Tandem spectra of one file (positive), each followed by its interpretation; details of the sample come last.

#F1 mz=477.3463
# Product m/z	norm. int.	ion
80.0493	35	C5H6N+
93.0700	3
94.0651	4	C6H8N+
107.0857	3
108.0807	3
119.0853	2
121.1007	4
122.0962	2
135.1162	15
159.1145	2
160.1121	2
161.1319	3
173.1316	6	C13H17+
216.1738	100	C15H22N+
217.1769	18
230.1530	11	C15H20NO+
311.2102	4
445.3202	66	C30H41N2O+ (loss of CH4O)
446.3235	21
447.3274	3
477.3445	3	C31H45N2O2+ (precursor)
Assignment: Composition C31H45N2O2+; not identified further. Estimated probability 0.94. tR 15.6 min.

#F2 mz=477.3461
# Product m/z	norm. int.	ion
80.0494	36	C5H6N+
94.0649	4	C6H8N+
107.0850	2
108.0804	3
122.0960	2
135.1163	8
173.1317	5	C13H17+
216.1738	100	C15H22N+
217.1771	15
230.1529	11	C15H20NO+
445.3200	65	C30H41N2O+ (loss of CH4O)
446.3235	21
447.3269	3
Assignment: Composition C31H45N2O2+; not identified further. Estimated probability 0.94. tR 15.7 min.

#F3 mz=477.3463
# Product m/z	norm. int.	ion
80.0493	41	C5H6N+
81.0525	2
82.0650	2
93.0696	2
94.0648	7	C6H8N+
107.0853	3
108.0803	4
119.0852	2
121.1009	2
122.0963	2
135.1164	8
173.1319	8	C13H17+
216.1738	100	C15H22N+
217.1771	16
230.1532	12	C15H20NO+
445.3203	67	C30H41N2O+ (loss of CH4O)
446.3235	22
447.3271	3
477.3466	2	C31H45N2O2+ (precursor)
Assignment: Composition C31H45N2O2+; not identified further. Estimated probability 0.94. tR 15.7 min.

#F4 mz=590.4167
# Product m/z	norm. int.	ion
81.0698	4	C6H9+
83.0855	4	C6H11+
86.0965	9	C5H12N+
95.0854	6	C7H11+
104.1067	81	C5H14NO+
109.1008	5	C8H13+
119.0856	3
121.1003	4
124.9992	14	C2H6O4P+
129.0541	9	C6H9O3+
133.1003	3	C10H13+
166.0621	3
184.0726	36	C5H15NO4P+
230.0778	7	C6H17NO6P+
319.0914	4
435.3822	29	C28H51O3+
436.3861	9
449.3980	30	C29H53O3+
450.4015	10
455.2167	5
572.4067	9	C31H59NO6P+ (loss of H2O)
590.4164	100	C31H61NO7P+ (precursor)
Assignment: Composition C31H61NO7P+; not identified further. Class: Glycerophospholipids. Estimated probability 0.99. tR 15.7 min.

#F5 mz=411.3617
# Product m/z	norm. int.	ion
81.0704	13	C6H9+
93.0696	11	C7H9+
95.0854	18	C7H11+
105.0696	12	C8H9+
107.0854	18	C8H11+
109.1007	14	C8H13+
119.0849	17	C9H11+
121.1009	23
131.0855	12	C10H11+
133.1009	10	C10H13+
145.1002	21	C11H13+
147.1160	17	C11H15+
159.1160	28	C12H15+
161.1317	13	C12H17+
173.1317	11	C13H17+
187.1473	17	C14H19+
201.1628	18	C15H21+
313.2528	11	C22H33O+ (loss of C7H14)
393.3509	45	C29H45+ (loss of H2O)
394.3545	13
409.3446	13
411.3609	100	C29H47O+ (precursor)
Assignment: Composition C29H47O+; not identified further. Class: Steroids and steroid derivatives. Estimated probability 0.97. tR 15.7 min.
Ranked candidates for C29H46O [M+H]+: C=C(C)C(CC)CCC(C)C1CCC2C3=CC=C4CC(O)CCC4(C)C3CCC21C (16%) | other (84%)

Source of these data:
Source: Dysidea (sponge)
Study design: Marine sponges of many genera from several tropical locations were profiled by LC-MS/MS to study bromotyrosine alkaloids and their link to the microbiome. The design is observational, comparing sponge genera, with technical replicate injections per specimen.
Setting: Solomon Islands
Method: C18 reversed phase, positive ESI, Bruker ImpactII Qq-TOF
Extract: dichloromethane-methanol (1:1)
Material: frozen sponge tissue
Data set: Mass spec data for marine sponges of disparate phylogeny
